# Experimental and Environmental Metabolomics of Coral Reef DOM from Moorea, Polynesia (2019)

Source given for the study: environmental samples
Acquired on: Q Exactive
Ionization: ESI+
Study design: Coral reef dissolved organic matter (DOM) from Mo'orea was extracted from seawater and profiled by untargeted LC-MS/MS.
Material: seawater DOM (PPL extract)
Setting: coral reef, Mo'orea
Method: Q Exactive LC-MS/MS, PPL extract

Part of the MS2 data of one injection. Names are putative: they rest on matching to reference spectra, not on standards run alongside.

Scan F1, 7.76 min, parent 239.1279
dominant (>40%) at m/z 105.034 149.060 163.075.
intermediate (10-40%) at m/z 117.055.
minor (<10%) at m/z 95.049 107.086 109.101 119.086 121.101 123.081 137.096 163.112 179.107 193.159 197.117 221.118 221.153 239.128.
C13H19O4+; most likely C13H18O4 as [M+H]+. No structure assigned. Likely class: Benzene and substituted derivatives. Estimated probability 0.99.
Annotated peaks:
95.049 = C6H7O+
105.034 = C7H5O+
117.055 = C5H9O3+
119.086 = C9H11+
137.096 = C9H13O+
149.060 = C9H9O2+ (loss of C4H10O2)
163.075 = C10H11O2+ (loss of C3H8O2)
179.107 = C11H15O2+ (loss of C2H4O2)
197.117 = C11H17O3+ (loss of C2H2O)
239.128 = C13H19O4+ (precursor)

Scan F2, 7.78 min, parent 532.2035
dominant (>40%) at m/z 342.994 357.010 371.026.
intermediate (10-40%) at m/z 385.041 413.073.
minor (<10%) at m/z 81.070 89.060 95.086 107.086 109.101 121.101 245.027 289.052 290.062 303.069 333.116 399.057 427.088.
No annotation.

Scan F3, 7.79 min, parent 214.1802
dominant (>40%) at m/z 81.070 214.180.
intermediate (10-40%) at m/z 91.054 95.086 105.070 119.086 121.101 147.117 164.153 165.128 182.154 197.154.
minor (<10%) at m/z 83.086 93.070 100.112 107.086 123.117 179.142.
Composition C12H24NO2+; not identified further. Estimated probability 1.00.
Annotated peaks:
81.070 = C6H9+
83.086 = C6H11+
91.054 = C7H7+
93.070 = C7H9+
95.086 = C7H11+
100.112 = C6H14N+
105.070 = C8H9+
107.086 = C8H11+
119.086 = C9H11+ (loss of C3H13NO2)
121.101 = C9H13+ (loss of C3H11NO2)
123.117 = C9H15+ (loss of C3H9NO2)
147.117 = C11H15+ (loss of CH9NO2)
165.128 = C11H17O+ (loss of CH7NO)
179.142 = C12H19O+ (loss of H2O + NH3)
182.154 = C11H20NO+ (loss of CH4O)
197.154 = C12H21O2+ (loss of NH3)
214.180 = C12H24NO2+ (precursor)

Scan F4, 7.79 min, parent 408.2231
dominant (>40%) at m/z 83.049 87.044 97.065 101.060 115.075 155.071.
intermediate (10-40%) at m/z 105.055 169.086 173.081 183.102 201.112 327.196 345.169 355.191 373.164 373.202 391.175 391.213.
C18H34NO9+; most likely C18H30O9 as [M+NH4]+. No structure assigned. Likely class: Carboxylic acids and derivatives. Estimated probability 1.00.
Annotated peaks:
83.049 = C5H7O+
87.044 = C4H7O2+
97.065 = C6H9O+
101.060 = C5H9O2+
105.055 = C4H9O3+
115.075 = C6H11O2+
155.071 = C8H11O3+
169.086 = C9H13O3+
173.081 = C8H13O4+
183.102 = C10H15O3+
201.112 = C10H17O4+

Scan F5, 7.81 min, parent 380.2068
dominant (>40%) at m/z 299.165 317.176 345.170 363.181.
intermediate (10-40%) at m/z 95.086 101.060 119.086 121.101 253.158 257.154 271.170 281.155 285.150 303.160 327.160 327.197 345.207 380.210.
C20H30NO6+; most likely C20H26O6 as [M+NH4]+. No structure assigned. Estimated probability 0.97.
Annotated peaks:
95.086 = C7H11+
101.060 = C5H9O2+
119.086 = C9H11+
121.101 = C9H13+
253.158 = C18H21O+
257.154 = C17H21O2+
271.170 = C18H23O2+
281.155 = C19H21O2+ (loss of CH9NO4)
285.150 = C18H21O3+ (loss of C2H9NO3)
299.165 = C19H23O3+ (loss of CH7NO3)
303.160 = C18H23O4+ (loss of C2H7NO2)
317.176 = C19H25O4+ (loss of CH5NO2)
327.160 = C20H23O4+ (loss of 2 H2O + NH3)
345.170 = C20H25O5+ (loss of H2O + NH3)
363.181 = C20H27O6+ (loss of NH3)
380.210 = C20H30NO6+ (precursor)

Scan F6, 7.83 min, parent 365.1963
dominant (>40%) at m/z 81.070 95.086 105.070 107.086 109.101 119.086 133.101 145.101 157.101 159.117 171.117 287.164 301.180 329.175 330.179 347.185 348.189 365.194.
No annotation.

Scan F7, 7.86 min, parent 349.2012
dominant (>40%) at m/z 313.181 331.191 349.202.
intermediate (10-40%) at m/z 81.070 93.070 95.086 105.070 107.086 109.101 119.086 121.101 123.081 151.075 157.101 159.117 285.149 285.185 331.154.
C20H29O5+; most likely C20H28O5 as [M+H]+. No structure assigned. Estimated probability 0.89.
Annotated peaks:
81.070 = C6H9+
93.070 = C7H9+
95.086 = C7H11+
105.070 = C8H9+
107.086 = C8H11+
109.101 = C8H13+
119.086 = C9H11+
121.101 = C9H13+
123.081 = C8H11O+
151.075 = C9H11O2+
157.101 = C12H13+
159.117 = C12H15+
285.149 = C18H21O3+ (loss of C2H8O2)
285.185 = C19H25O2+ (loss of CH2O2 + H2O)
313.181 = C20H25O3+ (loss of 2 H2O)
331.191 = C20H27O4+ (loss of H2O)
349.202 = C20H29O5+ (precursor)

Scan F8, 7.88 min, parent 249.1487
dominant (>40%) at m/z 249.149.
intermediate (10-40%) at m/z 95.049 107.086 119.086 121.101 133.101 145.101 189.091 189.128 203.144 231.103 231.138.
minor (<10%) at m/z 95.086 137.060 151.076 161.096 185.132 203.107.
C15H21O3+; most likely C15H20O3 as [M+H]+. No structure assigned. Likely class: Prenol lipids. Estimated probability 0.81.
Annotated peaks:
95.049 = C6H7O+
95.086 = C7H11+
107.086 = C8H11+
119.086 = C9H11+
121.101 = C9H13+
133.101 = C10H13+
137.060 = C8H9O2+
145.101 = C11H13+
151.076 = C9H11O2+ (loss of C6H10O)
161.096 = C11H13O+ (loss of C4H8O2)
185.132 = C14H17+ (loss of CH2O2 + H2O)
189.091 = C12H13O2+ (loss of C3H8O)
189.128 = C13H17O+ (loss of C2H4O2)
203.107 = C13H15O2+ (loss of C2H6O)
203.144 = C14H19O+ (loss of CH2O2)
231.138 = C15H19O2+ (loss of H2O)
249.149 = C15H21O3+ (precursor)

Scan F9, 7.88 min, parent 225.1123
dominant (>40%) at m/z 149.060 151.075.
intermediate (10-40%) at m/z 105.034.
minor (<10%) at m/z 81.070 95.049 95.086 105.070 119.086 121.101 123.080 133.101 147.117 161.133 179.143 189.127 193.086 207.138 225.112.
C12H17O4+; most likely C12H16O4 as [M+H]+. No structure assigned. Estimated probability 0.95.
Annotated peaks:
81.070 = C6H9+
95.049 = C6H7O+
95.086 = C7H11+
105.034 = C7H5O+
119.086 = C9H11+
121.101 = C9H13+
123.080 = C8H11O+
149.060 = C9H9O2+ (loss of C3H8O2)
151.075 = C9H11O2+ (loss of C3H6O2)
193.086 = C11H13O3+ (loss of CH4O)
225.112 = C12H17O4+ (precursor)

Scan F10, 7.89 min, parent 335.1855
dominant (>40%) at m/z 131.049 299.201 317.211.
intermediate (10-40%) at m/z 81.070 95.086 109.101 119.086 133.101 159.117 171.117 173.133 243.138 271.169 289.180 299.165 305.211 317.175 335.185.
Composition C19H27O5+; not identified further. Estimated probability 0.99.
Annotated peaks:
81.070 = C6H9+
95.086 = C7H11+
109.101 = C8H13+
119.086 = C9H11+
131.049 = C9H7O+
133.101 = C10H13+
159.117 = C12H15+
171.117 = C13H15+
173.133 = C13H17+
243.138 = C16H19O2+ (loss of C3H8O3)
271.169 = C18H23O2+ (loss of CH2O2 + H2O)
289.180 = C18H25O3+ (loss of CH2O2)
299.165 = C19H23O3+ (loss of 2 H2O)
317.175 = C19H25O4+ (loss of H2O)
335.185 = C19H27O5+ (precursor)

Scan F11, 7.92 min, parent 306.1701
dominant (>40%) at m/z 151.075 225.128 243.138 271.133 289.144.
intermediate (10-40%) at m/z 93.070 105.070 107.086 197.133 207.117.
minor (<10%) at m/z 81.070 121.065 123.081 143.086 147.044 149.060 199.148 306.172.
C17H24NO4+; most likely C17H20O4 as [M+NH4]+. No structure assigned. Estimated probability 0.99.
Annotated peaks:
81.070 = C6H9+
93.070 = C7H9+
105.070 = C8H9+
107.086 = C8H11+
121.065 = C8H9O+
123.081 = C8H11O+
143.086 = C11H11+
147.044 = C9H7O2+
149.060 = C9H9O2+
151.075 = C9H11O2+
197.133 = C15H17+
199.148 = C15H19+
207.117 = C16H15+ (loss of CH9NO4)
225.128 = C16H17O+ (loss of CH7NO3)
243.138 = C16H19O2+ (loss of CH5NO2)
271.133 = C17H19O3+ (loss of H2O + NH3)
289.144 = C17H21O4+ (loss of NH3)
306.172 = C17H24NO4+ (precursor)

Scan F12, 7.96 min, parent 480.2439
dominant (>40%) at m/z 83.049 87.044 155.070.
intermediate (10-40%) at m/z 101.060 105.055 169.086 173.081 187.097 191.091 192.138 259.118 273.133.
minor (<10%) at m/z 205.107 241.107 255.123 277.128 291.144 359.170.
C21H38NO11+; most likely C21H34O11 as [M+NH4]+. No structure assigned. Estimated probability 1.00.
Annotated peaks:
83.049 = C5H7O+
87.044 = C4H7O2+
101.060 = C5H9O2+
105.055 = C4H9O3+
155.070 = C8H11O3+
169.086 = C9H13O3+
173.081 = C8H13O4+
187.097 = C9H15O4+
191.091 = C8H15O5+
192.138 = C12H18NO+
205.107 = C9H17O5+
241.107 = C12H17O5+
255.123 = C13H19O5+
259.118 = C12H19O6+
273.133 = C13H21O6+
277.128 = C12H21O7+
291.144 = C13H23O7+
359.170 = C17H27O8+

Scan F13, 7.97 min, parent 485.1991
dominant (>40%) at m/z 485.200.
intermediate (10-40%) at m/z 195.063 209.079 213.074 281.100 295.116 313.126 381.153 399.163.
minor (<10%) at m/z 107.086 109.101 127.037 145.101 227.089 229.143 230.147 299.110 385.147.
C21H34NaO11+; most likely C21H34O11 as [M+Na]+. No structure assigned. Likely class: Carboxylic acids and derivatives. Estimated probability 0.98.
Annotated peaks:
107.086 = C8H11+
109.101 = C8H13+
127.037 = C4H8NaO3+
145.101 = C11H13+
195.063 = C8H12NaO4+
209.079 = C9H14NaO4+
213.074 = C8H14NaO5+
227.089 = C9H16NaO5+
229.143 = C12H21O4+
281.100 = C12H18NaO6+
295.116 = C13H20NaO6+
299.110 = C12H20NaO7+
313.126 = C13H22NaO7+
381.153 = C17H26NaO8+
385.147 = C16H26NaO9+
399.163 = C17H28NaO9+ (loss of C4H6O2)
485.200 = C21H34NaO11+ (precursor)
Structure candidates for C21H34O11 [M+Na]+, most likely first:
COC(=O)CC(C)OC(=O)CC(C)OC(=O)CC(C)OC(=O)CC(C)OC(=O)CC(C)O (in silico), p=20%
not listed, p=80%

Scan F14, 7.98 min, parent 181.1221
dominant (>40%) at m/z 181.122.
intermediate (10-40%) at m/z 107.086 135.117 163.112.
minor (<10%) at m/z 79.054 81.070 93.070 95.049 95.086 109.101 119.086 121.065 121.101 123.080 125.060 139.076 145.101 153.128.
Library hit: Dihydroactinidiolide; C11H16O2; [M+H]+; C12=CC(=O)OC1(C)CCCC2(C)C. Belongs to Organoheterocyclic compounds > Benzofurans.
Annotated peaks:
79.054 = C6H7+
81.070 = C6H9+
93.070 = C7H9+ (loss of C4H8O2)
95.086 = C7H11+ (loss of C4H6O2)
107.086 = C8H11+ (loss of C3H6O2)
109.101 = C8H13+ (loss of C3H4O2)
119.086 = C9H11+ (loss of C2H6O2)
121.065 = C8H9O+ (loss of C3H8O)
121.101 = C9H13+ (loss of C2H4O2)
123.080 = C8H11O+ (loss of C3H6O)
125.060 = C7H9O2+ (loss of C4H8)
135.117 = C10H15+ (loss of CH2O2)
139.076 = C8H11O2+ (loss of C3H6)
145.101 = C11H13+ (loss of 2 H2O)
153.128 = C10H17O+ (loss of CO)
163.112 = C11H15O+ (loss of H2O)
181.122 = C11H17O2+ (precursor)

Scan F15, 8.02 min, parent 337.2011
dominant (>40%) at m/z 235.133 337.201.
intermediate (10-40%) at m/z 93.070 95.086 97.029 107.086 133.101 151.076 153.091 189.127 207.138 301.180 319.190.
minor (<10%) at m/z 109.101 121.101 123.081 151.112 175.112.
Composition C19H29O5+; not identified further. Estimated probability 1.00.
Annotated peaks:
93.070 = C7H9+
95.086 = C7H11+
97.029 = C5H5O2+
107.086 = C8H11+
109.101 = C8H13+
121.101 = C9H13+
123.081 = C8H11O+
133.101 = C10H13+
151.076 = C9H11O2+
151.112 = C10H15O+
153.091 = C9H13O2+
175.112 = C12H15O+
189.127 = C13H17O+
207.138 = C13H19O2+
235.133 = C14H19O3+
301.180 = C19H25O3+ (loss of 2 H2O)
319.190 = C19H27O4+ (loss of H2O)
337.201 = C19H29O5+ (precursor)

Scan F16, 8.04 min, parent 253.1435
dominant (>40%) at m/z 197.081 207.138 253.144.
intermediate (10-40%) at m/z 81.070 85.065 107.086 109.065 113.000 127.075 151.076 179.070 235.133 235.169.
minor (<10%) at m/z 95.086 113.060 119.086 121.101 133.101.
C14H21O4+; most likely C14H20O4 as [M+H]+. No structure assigned. Estimated probability 0.90.
Annotated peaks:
81.070 = C6H9+
85.065 = C5H9O+
95.086 = C7H11+
107.086 = C8H11+
109.065 = C7H9O+
113.060 = C6H9O2+
119.086 = C9H11+
121.101 = C9H13+
127.075 = C7H11O2+
133.101 = C10H13+
151.076 = C9H11O2+
179.070 = C10H11O3+ (loss of C4H10O)
197.081 = C10H13O4+ (loss of C4H8)
207.138 = C13H19O2+ (loss of CH2O2)
235.133 = C14H19O3+ (loss of H2O)
253.144 = C14H21O4+ (precursor)

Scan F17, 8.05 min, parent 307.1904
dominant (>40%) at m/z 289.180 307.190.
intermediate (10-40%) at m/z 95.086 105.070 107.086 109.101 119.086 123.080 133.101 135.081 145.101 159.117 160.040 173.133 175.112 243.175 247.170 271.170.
Composition C18H27O4+; not identified further. Estimated probability 1.00.
Annotated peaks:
95.086 = C7H11+
105.070 = C8H9+
107.086 = C8H11+
109.101 = C8H13+
119.086 = C9H11+
123.080 = C8H11O+
133.101 = C10H13+
135.081 = C9H11O+
145.101 = C11H13+
159.117 = C12H15+
173.133 = C13H17+
175.112 = C12H15O+
243.175 = C17H23O+ (loss of CH2O2 + H2O)
247.170 = C16H23O2+ (loss of C2H4O2)
271.170 = C18H23O2+ (loss of 2 H2O)
289.180 = C18H25O3+ (loss of H2O)
307.190 = C18H27O4+ (precursor)

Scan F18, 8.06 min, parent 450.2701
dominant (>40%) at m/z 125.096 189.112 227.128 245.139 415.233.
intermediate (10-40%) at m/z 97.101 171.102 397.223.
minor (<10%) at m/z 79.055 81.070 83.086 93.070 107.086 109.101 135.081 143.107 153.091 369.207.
Best ion formula, uncertain: C21H40NO9+.
Annotated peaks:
83.086 = C6H11+
97.101 = C7H13+
107.086 = C8H11+
125.096 = C8H13O+
135.081 = C9H11O+
153.091 = C9H13O2+
171.102 = C9H15O3+
189.112 = C9H17O4+
227.128 = C12H19O4+
245.139 = C12H21O5+
397.223 = C21H33O7+ (loss of 2 H2O + NH3)
415.233 = C21H35O8+ (loss of H2O + NH3)

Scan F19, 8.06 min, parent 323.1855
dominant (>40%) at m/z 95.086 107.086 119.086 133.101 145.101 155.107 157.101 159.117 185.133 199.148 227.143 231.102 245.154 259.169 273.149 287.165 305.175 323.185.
C18H27O5+; most likely C18H26O5 as [M+H]+. No structure assigned. Estimated probability 0.86.
Annotated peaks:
95.086 = C7H11+
107.086 = C8H11+
119.086 = C9H11+
133.101 = C10H13+
145.101 = C11H13+
155.107 = C9H15O2+
157.101 = C12H13+
159.117 = C12H15+
185.133 = C14H17+
199.148 = C15H19+
227.143 = C16H19O+ (loss of C2H8O4)
245.154 = C16H21O2+ (loss of C2H6O3)
259.169 = C17H23O2+ (loss of CH2O2 + H2O)
273.149 = C17H21O3+ (loss of CH6O2)
287.165 = C18H23O3+ (loss of 2 H2O)
305.175 = C18H25O4+ (loss of H2O)
323.185 = C18H27O5+ (precursor)

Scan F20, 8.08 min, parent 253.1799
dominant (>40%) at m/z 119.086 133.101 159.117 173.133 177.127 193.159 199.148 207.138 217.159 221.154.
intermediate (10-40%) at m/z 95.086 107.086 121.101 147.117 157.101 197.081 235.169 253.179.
Composition C15H25O3+; not identified further. Estimated probability 1.00.
Annotated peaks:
95.086 = C7H11+
107.086 = C8H11+
119.086 = C9H11+
121.101 = C9H13+
133.101 = C10H13+
147.117 = C11H15+
157.101 = C12H13+ (loss of C3H12O3)
159.117 = C12H15+ (loss of C3H10O3)
173.133 = C13H17+ (loss of C2H8O3)
177.127 = C12H17O+ (loss of C3H8O2)
193.159 = C13H21O+ (loss of C2H4O2)
199.148 = C15H19+ (loss of 3 H2O)
207.138 = C13H19O2+ (loss of C2H6O)
217.159 = C15H21O+ (loss of 2 H2O)
221.154 = C14H21O2+ (loss of CH4O)
235.169 = C15H23O2+ (loss of H2O)
253.179 = C15H25O3+ (precursor)

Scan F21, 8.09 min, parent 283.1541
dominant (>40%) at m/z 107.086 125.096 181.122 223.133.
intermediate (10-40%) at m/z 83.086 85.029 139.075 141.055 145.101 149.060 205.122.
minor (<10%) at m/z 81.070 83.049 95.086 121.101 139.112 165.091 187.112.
Composition C15H23O5+; not identified further. Estimated probability 1.00.
Annotated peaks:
81.070 = C6H9+
83.049 = C5H7O+
83.086 = C6H11+
85.029 = C4H5O2+
95.086 = C7H11+
107.086 = C8H11+
121.101 = C9H13+
125.096 = C8H13O+
139.075 = C8H11O2+
139.112 = C9H15O+
141.055 = C7H9O3+
145.101 = C11H13+
149.060 = C9H9O2+
165.091 = C10H13O2+
181.122 = C11H17O2+
187.112 = C13H15O+ (loss of C2H8O4)
205.122 = C13H17O2+ (loss of C2H6O3)
223.133 = C13H19O3+ (loss of C2H4O2)

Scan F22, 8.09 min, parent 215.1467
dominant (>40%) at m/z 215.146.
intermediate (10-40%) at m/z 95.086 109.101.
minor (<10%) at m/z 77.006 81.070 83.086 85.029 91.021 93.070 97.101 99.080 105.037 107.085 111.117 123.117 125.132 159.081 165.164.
Composition C12H23OS+; not identified further. Estimated probability 1.00.
Annotated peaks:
77.006 = C2H5OS+
81.070 = C6H9+
83.086 = C6H11+
91.021 = C3H7OS+
93.070 = C7H9+
95.086 = C7H11+
97.101 = C7H13+
99.080 = C6H11O+
105.037 = C4H9OS+
107.085 = C8H11+
109.101 = C8H13+
111.117 = C8H15+
123.117 = C9H15+ (loss of C3H8OS)
125.132 = C9H17+ (loss of C3H6OS)
165.164 = C12H21+ (loss of H2OS)
215.146 = C12H23OS+ (precursor)

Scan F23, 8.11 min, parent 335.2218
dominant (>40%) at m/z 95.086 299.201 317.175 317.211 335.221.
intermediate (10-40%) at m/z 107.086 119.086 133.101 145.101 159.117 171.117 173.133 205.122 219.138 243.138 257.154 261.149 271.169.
Composition C20H31O4+; not identified further. Estimated probability 1.00.
Annotated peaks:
95.086 = C7H11+
107.086 = C8H11+
119.086 = C9H11+
133.101 = C10H13+
145.101 = C11H13+
159.117 = C12H15+
171.117 = C13H15+
173.133 = C13H17+
205.122 = C13H17O2+
219.138 = C14H19O2+
257.154 = C17H21O2+ (loss of C3H10O2)
261.149 = C16H21O3+ (loss of C4H10O)
271.169 = C18H23O2+ (loss of C2H8O2)
299.201 = C20H27O2+ (loss of 2 H2O)
317.211 = C20H29O3+ (loss of H2O)
335.221 = C20H31O4+ (precursor)

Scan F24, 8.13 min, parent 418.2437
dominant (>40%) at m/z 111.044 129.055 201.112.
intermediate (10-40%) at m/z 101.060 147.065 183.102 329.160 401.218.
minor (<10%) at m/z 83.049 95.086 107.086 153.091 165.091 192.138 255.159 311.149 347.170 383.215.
[M+NH4]+ of C20H32O8. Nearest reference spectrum (AA-BD)2 cylic, O=C1CCCCC(=O)OCCCCOC(=O)CCCCC(=O)OCCCCO1; the fit is partial, so an isomer is as likely.
Annotated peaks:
83.049 = C5H7O+
101.060 = C5H9O2+
111.044 = C6H7O2+
129.055 = C6H9O3+
147.065 = C6H11O4+
183.102 = C10H15O3+
201.112 = C10H17O4+
255.159 = C14H23O4+
401.218 = C20H33O8+ (loss of NH3)

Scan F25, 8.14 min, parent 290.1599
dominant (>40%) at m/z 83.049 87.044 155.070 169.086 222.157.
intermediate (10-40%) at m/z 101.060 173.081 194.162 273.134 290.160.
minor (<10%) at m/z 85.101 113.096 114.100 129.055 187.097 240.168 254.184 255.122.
C13H24NO6+; most likely C13H20O6 as [M+NH4]+. No structure assigned. Estimated probability 0.99.
Annotated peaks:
83.049 = C5H7O+
85.101 = C6H13+
87.044 = C4H7O2+
101.060 = C5H9O2+
113.096 = C7H13O+
129.055 = C6H9O3+
155.070 = C8H11O3+
169.086 = C9H13O3+
173.081 = C8H13O4+
187.097 = C9H15O4+
255.122 = C13H19O5+ (loss of H2O + NH3)
273.134 = C13H21O6+ (loss of NH3)
290.160 = C13H24NO6+ (precursor)
Structure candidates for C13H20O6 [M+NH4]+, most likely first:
CCC1CC(=O)OC(C)CC(=O)OC(C)CC(=O)O1, p=7%
CC1CCC(=O)OC(C)CC(=O)OC(C)CC(=O)O1 (in silico), p=6%
not listed, p=87%

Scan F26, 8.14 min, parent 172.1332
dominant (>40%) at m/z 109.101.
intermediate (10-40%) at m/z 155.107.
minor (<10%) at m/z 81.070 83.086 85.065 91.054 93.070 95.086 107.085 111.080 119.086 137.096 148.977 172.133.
C9H18NO2+; most likely C9H14O2 as [M+NH4]+. No structure assigned. Estimated probability 0.83.
Annotated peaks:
81.070 = C6H9+ (loss of C3H9NO2)
83.086 = C6H11+ (loss of C3H7NO2)
95.086 = C7H11+ (loss of C2H7NO2)
109.101 = C8H13+ (loss of CH5NO2)
119.086 = C9H11+ (loss of 2 H2O + NH3)
137.096 = C9H13O+ (loss of H2O + NH3)
155.107 = C9H15O2+ (loss of NH3)
172.133 = C9H18NO2+ (precursor)

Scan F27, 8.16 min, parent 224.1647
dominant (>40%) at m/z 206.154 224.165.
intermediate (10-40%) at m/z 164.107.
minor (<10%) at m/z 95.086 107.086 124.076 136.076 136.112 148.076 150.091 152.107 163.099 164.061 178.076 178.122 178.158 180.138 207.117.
C13H22NO2+; most likely C13H21NO2 as [M+H]+. No structure assigned. Estimated probability 0.85.
Annotated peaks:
152.107 = C9H14NO+ (loss of C4H8O)
164.107 = C10H14NO+ (loss of C3H8O)
178.122 = C11H16NO+ (loss of C2H6O)
206.154 = C13H20NO+ (loss of H2O)
224.165 = C13H22NO2+ (precursor)

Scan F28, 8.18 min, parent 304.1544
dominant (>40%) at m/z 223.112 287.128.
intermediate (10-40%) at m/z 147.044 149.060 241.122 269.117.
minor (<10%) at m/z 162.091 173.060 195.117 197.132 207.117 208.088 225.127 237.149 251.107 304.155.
C17H22NO4+; most likely C17H18O4 as [M+NH4]+. No structure assigned. Estimated probability 0.96.
Annotated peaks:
147.044 = C9H7O2+
149.060 = C9H9O2+
223.112 = C16H15O+ (loss of CH7NO3)
241.122 = C16H17O2+ (loss of CH5NO2)
269.117 = C17H17O3+ (loss of H2O + NH3)
287.128 = C17H19O4+ (loss of NH3)
304.155 = C17H22NO4+ (precursor)

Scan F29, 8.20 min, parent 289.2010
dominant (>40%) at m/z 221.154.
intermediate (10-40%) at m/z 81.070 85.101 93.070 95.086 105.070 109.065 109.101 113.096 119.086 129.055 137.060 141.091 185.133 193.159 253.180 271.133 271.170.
C15H29O5+; most likely C15H28O5 as [M+H]+. No structure assigned. Estimated probability 0.96.
Annotated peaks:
81.070 = C6H9+
85.101 = C6H13+
93.070 = C7H9+
95.086 = C7H11+
105.070 = C8H9+
109.065 = C7H9O+
109.101 = C8H13+
113.096 = C7H13O+
119.086 = C9H11+
129.055 = C6H9O3+
137.060 = C8H9O2+
141.091 = C8H13O2+
185.133 = C14H17+
193.159 = C13H21O+ (loss of C2H8O4)
221.154 = C14H21O2+ (loss of CH8O3)
253.180 = C15H25O3+ (loss of 2 H2O)
